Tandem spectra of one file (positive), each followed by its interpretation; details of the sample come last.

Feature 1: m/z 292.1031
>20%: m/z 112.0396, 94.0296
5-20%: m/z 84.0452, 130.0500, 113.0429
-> Composition C11H18NO8+; not identified further. RT 0.3 min.
Peak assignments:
m/z 130.0500 C5H8NO3+
m/z 112.0396 C5H6NO2+
m/z 94.0296 C5H4NO+
m/z 84.0452 C4H6NO+

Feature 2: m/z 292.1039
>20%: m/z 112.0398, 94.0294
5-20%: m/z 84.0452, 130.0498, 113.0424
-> Ion C11H18NO8+, likely [M+H]+ of C11H17NO8; structure open. RT 0.4 min.
Peak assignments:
m/z 130.0498 C5H8NO3+
m/z 112.0398 C5H6NO2+
m/z 94.0294 C5H4NO+
m/z 84.0452 C4H6NO+

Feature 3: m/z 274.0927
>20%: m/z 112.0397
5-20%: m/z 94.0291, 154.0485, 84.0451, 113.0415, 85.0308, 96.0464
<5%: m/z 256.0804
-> Composition C11H16NO7+; not identified further. Another ion of the same compound would help confirm this. RT 0.4 min.
Peak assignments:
m/z 256.0804 C11H14NO6+
m/z 112.0397 C5H6NO2+
m/z 94.0291 C5H4NO+
m/z 84.0451 C4H6NO+

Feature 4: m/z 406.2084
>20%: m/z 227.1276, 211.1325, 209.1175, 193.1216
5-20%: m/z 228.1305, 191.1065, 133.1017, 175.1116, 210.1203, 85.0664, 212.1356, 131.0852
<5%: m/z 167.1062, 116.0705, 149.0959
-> Ion C18H32NO9+, likely [M+NH4]+ of C18H28O9; structure open. Likely class: Fatty Acyls. RT 0.4 min.
Peak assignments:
m/z 227.1276 C12H19O4+
m/z 211.1325 C12H19O3+
m/z 209.1175 C12H17O3+
m/z 193.1216 C12H17O2+
m/z 191.1065 C12H15O2+
m/z 175.1116 C12H15O+
m/z 167.1062 C10H15O2+
m/z 149.0959 C10H13O+
m/z 133.1017 C10H13+
m/z 131.0852 C10H11+

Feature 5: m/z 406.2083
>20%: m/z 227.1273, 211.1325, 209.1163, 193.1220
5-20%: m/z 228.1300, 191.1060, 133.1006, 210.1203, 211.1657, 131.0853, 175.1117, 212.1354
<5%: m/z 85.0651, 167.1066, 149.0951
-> Ion C18H32NO9+, likely [M+NH4]+ of C18H28O9; structure open. Likely class: Fatty Acyls. RT 0.5 min.
Peak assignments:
m/z 227.1273 C12H19O4+
m/z 211.1325 C12H19O3+
m/z 209.1163 C12H17O3+
m/z 193.1220 C12H17O2+
m/z 191.1060 C12H15O2+
m/z 175.1117 C12H15O+
m/z 167.1066 C10H15O2+
m/z 149.0951 C10H13O+
m/z 133.1006 C10H13+
m/z 131.0853 C10H11+
m/z 85.0651 C5H9O+

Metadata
Source given for the study: eudicotyledons
Acquired on: Maxis II q-TOF
Preparation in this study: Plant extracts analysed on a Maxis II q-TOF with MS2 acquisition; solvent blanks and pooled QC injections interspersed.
Material: stem
Study: Various plant parts
MassIVE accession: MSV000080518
